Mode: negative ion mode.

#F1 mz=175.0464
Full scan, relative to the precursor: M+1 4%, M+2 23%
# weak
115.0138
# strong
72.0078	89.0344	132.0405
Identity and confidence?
Best structure, with high confidence: Allantoic acid, NC(=O)NC(NC(N)=O)C(=O)O (C4H8N4O4, [M-H]-). Likely class: Carboxylic acids and derivatives. (p = 0.91). tR 8.6 min. Energy setting: 30.
Ranked candidates for C4H8N4O4 [M-H]-: Allantoic acid, NC(=O)NC(NC(N)=O)C(=O)O 0.91 | none of these 0.09
Annotated peaks: m/z 72.0078 C2H2NO2- | m/z 89.0344 C2H5N2O2- (loss of C2H2N2O2) | m/z 115.0138 C3H3N2O3- (loss of CH4N2O) | m/z 132.0405 C3H6N3O3- (loss of HNCO)

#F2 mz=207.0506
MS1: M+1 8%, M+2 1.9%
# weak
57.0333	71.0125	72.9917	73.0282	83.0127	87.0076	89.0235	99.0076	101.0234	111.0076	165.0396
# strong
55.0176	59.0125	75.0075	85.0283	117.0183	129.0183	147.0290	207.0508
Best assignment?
Level 3: related to the [M+HCOO]- ion of Ribono-1,4-lactone, O=C1OC(CO)C(O)C1O, with +CH2 (+14.0157 Da). That gives C6H10O5 ([M+HCOO]-). Likely change: one more CH2 (methylated form or homolog). The scaffold is a hypothesis. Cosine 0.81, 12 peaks. tR 8.7 min. Energy setting: 30.
Annotated peaks: m/z 57.0333 C3H5O- | m/z 59.0125 C2H3O2- | m/z 71.0125 C3H3O2- | m/z 73.0282 C3H5O2- | m/z 75.0075 C2H3O3- | m/z 83.0127 C4H3O2- | m/z 85.0283 C4H5O2- | m/z 89.0235 C3H5O3- | m/z 99.0076 C4H3O3- | m/z 101.0234 C4H5O3- | m/z 111.0076 C5H3O3- (loss of C2H8O4) | m/z 129.0183 C5H5O4- (loss of C2H6O3) | m/z 147.0290 C5H7O5- (loss of C2H4O2) | m/z 207.0508 C7H11O7- (precursor)

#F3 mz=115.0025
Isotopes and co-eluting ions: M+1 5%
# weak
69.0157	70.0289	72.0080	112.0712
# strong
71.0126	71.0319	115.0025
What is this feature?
Composition C4H3O4-; not identified further. May be an in-source fragment. (p = 0.92). tR 8.6 min. Energy setting: 30.
Annotated peaks: m/z 71.0126 C3H3O2- (loss of CO2) | m/z 115.0025 C4H3O4- (precursor)

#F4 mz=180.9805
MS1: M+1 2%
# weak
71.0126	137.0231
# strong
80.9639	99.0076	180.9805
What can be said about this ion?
Composition C4H5O6S-; not identified further. (p = 1.00). tR 8.7 min. Energy setting: 30.
Annotated peaks: m/z 80.9639 HO3S- | m/z 99.0076 C4H3O3- (loss of H2O3S) | m/z 180.9805 C4H5O6S- (precursor)

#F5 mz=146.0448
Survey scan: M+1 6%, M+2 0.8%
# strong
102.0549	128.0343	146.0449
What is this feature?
Composition C5H8NO4-; not identified further. (p = 1.00). tR 8.7 min. Energy setting: 30.
Annotated peaks: m/z 102.0549 C4H8NO2- (loss of CO2) | m/z 128.0343 C5H6NO3- (loss of H2O) | m/z 146.0449 C5H8NO4- (precursor)

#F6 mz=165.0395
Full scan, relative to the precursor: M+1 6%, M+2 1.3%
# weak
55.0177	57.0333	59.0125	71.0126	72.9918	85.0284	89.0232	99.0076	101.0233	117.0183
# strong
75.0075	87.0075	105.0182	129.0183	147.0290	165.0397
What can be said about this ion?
Composition C5H9O6-; not identified further. (p = 1.00). tR 8.8 min. Energy setting: 30.
Annotated peaks: m/z 59.0125 C2H3O2- | m/z 71.0126 C3H3O2- (loss of C2H6O4) | m/z 75.0075 C2H3O3- (loss of C3H6O3) | m/z 87.0075 C3H3O3- (loss of C2H6O3) | m/z 99.0076 C4H3O3- (loss of CH6O3) | m/z 105.0182 C3H5O4- (loss of C2H4O2) | m/z 129.0183 C5H5O4- (loss of 2 H2O) | m/z 147.0290 C5H7O5- (loss of H2O) | m/z 165.0397 C5H9O6- (precursor)

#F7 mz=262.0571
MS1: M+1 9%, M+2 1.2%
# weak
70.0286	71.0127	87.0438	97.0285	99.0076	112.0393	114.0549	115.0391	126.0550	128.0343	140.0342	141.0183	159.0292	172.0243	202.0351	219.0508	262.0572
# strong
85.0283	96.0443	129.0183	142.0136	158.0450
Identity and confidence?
C9H12NO8-; most likely C9H13NO8 as [M-H]-. No structure assigned. (p = 0.97). tR 8.7 min. Energy setting: 30.
Ranked candidates for C9H13NO8 [M-H]-: Ascorbalamic acid, O=C(O)C1CC(O)(C2(O)OCC(O)C2O)C(=O)N1 0.27 | O=C1NC(=O)C(C2OC(CO)C(O)C(O)C2O)O1 0.05 | none of these 0.68
Annotated peaks: m/z 85.0283 C4H5O2- | m/z 87.0438 C4H7O2- | m/z 96.0443 C5H6NO- | m/z 97.0285 C5H5O2- | m/z 115.0391 C5H7O3- | m/z 128.0343 C5H6NO3- | m/z 129.0183 C5H5O4- | m/z 140.0342 C6H6NO3- | m/z 141.0183 C6H5O4- | m/z 142.0136 C5H4NO4- | m/z 158.0450 C6H8NO4- | m/z 202.0351 C7H8NO6- (loss of C2H4O2) | m/z 262.0572 C9H12NO8- (precursor)

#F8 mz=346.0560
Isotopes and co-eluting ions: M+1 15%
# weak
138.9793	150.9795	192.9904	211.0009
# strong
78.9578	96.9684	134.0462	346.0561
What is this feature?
C10H14N5O7P, seen as [M-H]-. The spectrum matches adenosine 5'-monophosphate, Nc1ncnc2c1ncn2C1OC(COP(=O)(O)O)C(O)C1O (MSI level 2). The spectrum does not separate it from 3'-AMP (Nc1ncnc2c1ncn2C1OC(CO)C(OP(=O)(O)O)C1O). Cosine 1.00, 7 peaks. tR 8.9 min. Energy setting: 30.
Annotated peaks: m/z 78.9578 O3P- | m/z 96.9684 H2O4P- | m/z 346.0561 C10H13N5O7P- (precursor)

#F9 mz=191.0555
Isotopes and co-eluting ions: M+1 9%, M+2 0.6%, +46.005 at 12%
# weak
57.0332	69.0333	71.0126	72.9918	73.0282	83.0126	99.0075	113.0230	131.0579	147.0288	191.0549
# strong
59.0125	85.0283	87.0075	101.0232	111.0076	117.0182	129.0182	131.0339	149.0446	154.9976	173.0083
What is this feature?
Composition C7H11O6-; not identified further. (p = 0.99). tR 8.6 min. Energy setting: 30.
Annotated peaks: m/z 57.0332 C3H5O- | m/z 59.0125 C2H3O2- | m/z 71.0126 C3H3O2- | m/z 72.9918 C2HO3- | m/z 73.0282 C3H5O2- | m/z 85.0283 C4H5O2- | m/z 87.0075 C3H3O3- | m/z 101.0232 C4H5O3- (loss of C3H6O3) | m/z 111.0076 C5H3O3- (loss of C2H8O3) | m/z 117.0182 C4H5O4- (loss of C3H6O2) | m/z 129.0182 C5H5O4- (loss of C2H6O2) | m/z 131.0339 C5H7O4- (loss of C2H4O2) | m/z 149.0446 C5H9O5- (loss of C2H2O) | m/z 191.0549 C7H11O6- (precursor)

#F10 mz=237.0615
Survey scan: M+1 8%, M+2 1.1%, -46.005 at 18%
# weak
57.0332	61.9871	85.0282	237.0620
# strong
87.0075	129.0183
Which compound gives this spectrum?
Composition C8H13O8-; not identified further. (p = 1.00). tR 8.7 min. Energy setting: 30.
Annotated peaks: m/z 87.0075 C3H3O3- | m/z 129.0183 C5H5O4- | m/z 237.0620 C8H13O8- (precursor)

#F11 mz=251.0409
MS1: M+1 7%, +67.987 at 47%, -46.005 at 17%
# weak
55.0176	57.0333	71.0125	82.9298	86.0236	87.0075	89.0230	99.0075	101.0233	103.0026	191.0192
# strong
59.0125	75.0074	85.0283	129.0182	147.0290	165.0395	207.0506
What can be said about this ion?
Composition C8H11O9-; not identified further. (p = 0.99). tR 9.1 min. Energy setting: 30.
Annotated peaks: m/z 55.0176 C3H3O- | m/z 57.0333 C3H5O- | m/z 59.0125 C2H3O2- | m/z 71.0125 C3H3O2- | m/z 75.0074 C2H3O3- | m/z 85.0283 C4H5O2- | m/z 87.0075 C3H3O3- | m/z 99.0075 C4H3O3- | m/z 103.0026 C3H3O4- | m/z 129.0182 C5H5O4- | m/z 147.0290 C5H7O5- | m/z 165.0395 C5H9O6- (loss of C3H2O3) | m/z 207.0506 C7H11O7- (loss of CO2)

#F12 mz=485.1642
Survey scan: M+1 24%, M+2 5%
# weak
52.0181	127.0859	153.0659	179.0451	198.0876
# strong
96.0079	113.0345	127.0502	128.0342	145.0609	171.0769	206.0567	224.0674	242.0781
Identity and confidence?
Composition C18H25N6O10-; not identified further. Likely class: Carboxylic acids and derivatives. (p = 0.99). tR 9.0 min. Energy setting: 30.
Annotated peaks: m/z 96.0079 C4H2NO2- | m/z 113.0345 C4H5N2O2- | m/z 127.0502 C5H7N2O2- | m/z 128.0342 C5H6NO3- | m/z 145.0609 C5H9N2O3- | m/z 171.0769 C7H11N2O3-

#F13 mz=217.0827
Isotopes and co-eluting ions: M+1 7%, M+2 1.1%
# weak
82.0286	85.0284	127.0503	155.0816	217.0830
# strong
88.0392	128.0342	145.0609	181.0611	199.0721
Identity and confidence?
Composition C8H13N2O5-; not identified further. Likely class: Carboxylic acids and derivatives. (p = 1.00). tR 8.9 min. Energy setting: 30.
Annotated peaks: m/z 88.0392 C3H6NO2- | m/z 127.0503 C5H7N2O2- (loss of C3H6O3) | m/z 128.0342 C5H6NO3- (loss of C3H7NO2) | m/z 145.0609 C5H9N2O3- (loss of C3H4O2) | m/z 155.0816 C7H11N2O2- (loss of CH2O3) | m/z 181.0611 C8H9N2O3- (loss of 2 H2O) | m/z 199.0721 C8H11N2O4- (loss of H2O) | m/z 217.0830 C8H13N2O5- (precursor)

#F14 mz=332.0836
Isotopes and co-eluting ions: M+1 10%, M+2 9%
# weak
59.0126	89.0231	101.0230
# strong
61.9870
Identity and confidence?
Composition C9H18NO12-; not identified further. (p = 0.97). tR 8.8 min. Energy setting: 30.

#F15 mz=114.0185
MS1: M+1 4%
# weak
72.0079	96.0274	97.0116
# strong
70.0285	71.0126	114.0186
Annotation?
C4H4NO3-; most likely C4H5NO3 as [M-H]-. No structure assigned. (p = 0.90). tR 8.6 min. Energy setting: 30.
Ranked candidates for C4H5NO3 [M-H]-: Maleamic acid, NC(=O)C=CC(=O)O 0.32 | 4-oxoazetidine-2-carboxylic acid, O=C1CC(C(=O)O)N1 0.04 | none of these 0.64
Annotated peaks: m/z 70.0285 C3H4NO- (loss of CO2) | m/z 71.0126 C3H3O2- (loss of HNCO) | m/z 114.0186 C4H4NO3- (precursor)

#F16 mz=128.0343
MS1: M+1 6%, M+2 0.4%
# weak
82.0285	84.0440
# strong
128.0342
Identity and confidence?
Composition C5H6NO3-; not identified further. (p = 1.00). tR 8.6 min. Energy setting: 30.
Annotated peaks: m/z 82.0285 C4H4NO- (loss of CH2O2) | m/z 84.0440 C4H6NO- (loss of CO2) | m/z 128.0342 C5H6NO3- (precursor)

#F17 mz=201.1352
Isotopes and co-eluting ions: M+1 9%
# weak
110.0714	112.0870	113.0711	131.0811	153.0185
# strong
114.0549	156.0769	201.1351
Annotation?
C8H17N4O2-; most likely C8H18N4O2 as [M-H]-. No structure assigned. Likely class: Carboxylic acids and derivatives. (p = 1.00). tR 8.9 min. Energy setting: 30.
Ranked candidates for C8H18N4O2 [M-H]-: N,N-dimethylarginine, [H]N=C(NCCCC(N)C(=O)O)N(C)C 0.14 | none of these 0.86
Annotated peaks: m/z 114.0549 C5H8NO2- (loss of C3H9N3) | m/z 156.0769 C6H10N3O2- (loss of C2H7N) | m/z 201.1351 C8H17N4O2- (precursor)

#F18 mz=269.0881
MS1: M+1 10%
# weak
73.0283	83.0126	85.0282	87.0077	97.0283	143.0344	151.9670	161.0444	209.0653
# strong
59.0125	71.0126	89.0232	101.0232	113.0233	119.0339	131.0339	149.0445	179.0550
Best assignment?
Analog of Perseitol (OCC(O)C(O)C(O)C(O)C(O)CO); mass difference +58.0055, +C2H2O2. So [M-H]- of C9H18O9. Treat the relationship as a lead only. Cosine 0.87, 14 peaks. tR 8.8 min. Energy setting: 30.
Annotated peaks: m/z 59.0125 C2H3O2- | m/z 71.0126 C3H3O2- | m/z 73.0283 C3H5O2- | m/z 83.0126 C4H3O2- | m/z 85.0282 C4H5O2- | m/z 87.0077 C3H3O3- | m/z 89.0232 C3H5O3- | m/z 97.0283 C5H5O2- | m/z 101.0232 C4H5O3- | m/z 113.0233 C5H5O3- | m/z 119.0339 C4H7O4- | m/z 131.0339 C5H7O4- | m/z 143.0344 C6H7O4- | m/z 149.0445 C5H9O5- | m/z 161.0444 C6H9O5- | m/z 179.0550 C6H11O6- (loss of C3H6O3) | m/z 209.0653 C7H13O7- (loss of C2H4O2)

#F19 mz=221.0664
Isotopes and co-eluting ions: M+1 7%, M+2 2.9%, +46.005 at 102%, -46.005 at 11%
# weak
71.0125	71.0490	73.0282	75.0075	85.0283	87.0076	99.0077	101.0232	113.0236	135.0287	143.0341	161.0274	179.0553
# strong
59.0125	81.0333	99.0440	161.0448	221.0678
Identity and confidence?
Composition C8H13O7-; not identified further. (p = 1.00). tR 8.7 min. Energy setting: 30.
Annotated peaks: m/z 59.0125 C2H3O2- | m/z 71.0125 C3H3O2- | m/z 73.0282 C3H5O2- | m/z 75.0075 C2H3O3- | m/z 81.0333 C5H5O- | m/z 99.0440 C5H7O2- | m/z 101.0232 C4H5O3- | m/z 143.0341 C6H7O4- (loss of C2H6O3) | m/z 161.0448 C6H9O5- (loss of C2H4O2) | m/z 179.0553 C6H11O6- (loss of C2H2O)

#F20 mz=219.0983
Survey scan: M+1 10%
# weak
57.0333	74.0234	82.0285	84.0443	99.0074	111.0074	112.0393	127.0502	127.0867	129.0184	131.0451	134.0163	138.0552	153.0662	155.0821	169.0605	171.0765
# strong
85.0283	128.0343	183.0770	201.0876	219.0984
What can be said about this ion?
C8H15N2O5-; most likely C8H16N2O5 as [M-H]-. No structure assigned. (p = 0.99). tR 8.8 min. Energy setting: 30.
Ranked candidates for C8H16N2O5 [M-H]-: NC(CCC(=O)NC(CO)CO)C(=O)O (in silico) 0.12 | NC(CCC(=O)O)C(=O)NC(CO)CO 0.06 | CC(NC(=O)CCC(N)C(=O)O)C(O)O (in silico) 0.03 | none of these 0.79
Annotated peaks: m/z 85.0283 C4H5O2- | m/z 111.0074 C5H3O3- | m/z 112.0393 C5H6NO2- | m/z 127.0502 C5H7N2O2- (loss of C3H8O3) | m/z 128.0343 C5H6NO3- (loss of C3H9NO2) | m/z 129.0184 C5H5O4- (loss of C3H10N2O) | m/z 153.0662 C7H9N2O2- (loss of CH6O3) | m/z 169.0605 C7H9N2O3- (loss of CH6O2) | m/z 171.0765 C7H11N2O3- (loss of CH4O2) | m/z 183.0770 C8H11N2O3- (loss of 2 H2O) | m/z 201.0876 C8H13N2O4- (loss of H2O) | m/z 219.0984 C8H15N2O5- (precursor)

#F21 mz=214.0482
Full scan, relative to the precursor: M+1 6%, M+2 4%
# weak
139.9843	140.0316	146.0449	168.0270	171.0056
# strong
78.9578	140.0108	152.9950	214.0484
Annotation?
Composition C5H13NO6P-; not identified further. (p = 1.00). tR 8.7 min. Energy setting: 30.
Annotated peaks: m/z 78.9578 O3P- | m/z 140.0108 C2H7NO4P- (loss of C3H6O2) | m/z 152.9950 C3H6O5P- (loss of C2H7NO) | m/z 214.0484 C5H13NO6P- (precursor)

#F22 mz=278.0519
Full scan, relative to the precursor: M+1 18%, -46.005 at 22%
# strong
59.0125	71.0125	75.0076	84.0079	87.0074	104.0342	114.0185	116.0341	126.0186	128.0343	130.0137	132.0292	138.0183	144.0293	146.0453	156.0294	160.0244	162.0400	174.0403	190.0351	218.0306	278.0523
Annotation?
Composition C9H12NO9-; not identified further. Likely class: Carboxylic acids and derivatives. (p = 0.98). tR 8.7 min. Energy setting: 30.
Annotated peaks: m/z 59.0125 C2H3O2- | m/z 71.0125 C3H3O2- | m/z 75.0076 C2H3O3- | m/z 84.0079 C3H2NO2- | m/z 87.0074 C3H3O3- | m/z 104.0342 C3H6NO3- | m/z 114.0185 C4H4NO3- | m/z 116.0341 C4H6NO3- | m/z 126.0186 C5H4NO3- | m/z 128.0343 C5H6NO3- | m/z 130.0137 C4H4NO4- | m/z 132.0292 C4H6NO4- | m/z 138.0183 C6H4NO3- | m/z 144.0293 C5H6NO4- | m/z 146.0453 C5H8NO4- | m/z 156.0294 C6H6NO4- | m/z 160.0244 C5H6NO5- | m/z 162.0400 C5H8NO5- | m/z 174.0403 C6H8NO5- | m/z 190.0351 C6H8NO6- (loss of C3H4O3) | m/z 278.0523 C9H12NO9- (precursor)

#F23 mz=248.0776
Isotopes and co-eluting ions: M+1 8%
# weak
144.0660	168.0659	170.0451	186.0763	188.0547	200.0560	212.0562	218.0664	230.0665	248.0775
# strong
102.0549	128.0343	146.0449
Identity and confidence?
C9H14NO7-; most likely C9H15NO7 as [M-H]-. No structure assigned. (p = 0.99). tR 8.7 min. Energy setting: 30.
Ranked candidates for C9H15NO7 [M-H]-: O=C(O)CCC(NC(=O)CC(O)CO)C(=O)O (in silico) 0.19 | none of these 0.81
Annotated peaks: m/z 102.0549 C4H8NO2- | m/z 128.0343 C5H6NO3- | m/z 146.0449 C5H8NO4- | m/z 200.0560 C8H10NO5- (loss of CH4O2) | m/z 230.0665 C9H12NO6- (loss of H2O) | m/z 248.0775 C9H14NO7- (precursor)

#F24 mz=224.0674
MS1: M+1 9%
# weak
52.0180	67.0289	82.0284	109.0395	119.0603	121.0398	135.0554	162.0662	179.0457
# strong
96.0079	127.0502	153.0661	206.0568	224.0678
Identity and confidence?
Composition C9H10N3O4-; not identified further. Likely class: Carboxylic acids and derivatives. (p = 0.99). tR 9.0 min. Energy setting: 30.
Annotated peaks: m/z 52.0180 C3H2N- | m/z 96.0079 C4H2NO2- | m/z 109.0395 C5H5N2O- | m/z 127.0502 C5H7N2O2- (loss of C4H3NO2) | m/z 153.0661 C7H9N2O2- (loss of C2HNO2) | m/z 179.0457 C8H7N2O3- (loss of CH3NO) | m/z 206.0568 C9H8N3O3- (loss of H2O) | m/z 224.0678 C9H10N3O4- (precursor)

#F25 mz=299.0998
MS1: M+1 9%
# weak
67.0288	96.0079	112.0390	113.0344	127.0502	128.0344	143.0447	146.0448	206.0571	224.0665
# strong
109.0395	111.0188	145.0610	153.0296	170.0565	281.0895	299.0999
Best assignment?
Composition C11H15N4O6-; not identified further. (p = 0.98). tR 8.9 min. Energy setting: 30.
Annotated peaks: m/z 109.0395 C5H5N2O- | m/z 111.0188 C4H3N2O2- | m/z 127.0502 C5H7N2O2- | m/z 128.0344 C5H6NO3- | m/z 145.0610 C5H9N2O3- | m/z 153.0296 C6H5N2O3- | m/z 299.0999 C11H15N4O6- (precursor)

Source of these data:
Organism or sample type: Arabidopsis thaliana
Mass spectrometer: Thermo Q Exactive HF hybrid Orbitrap
Method: HILIC amide, negative mode
Material: plant tissue
Study: Arabidopsis Nit1 knockout metabolomics
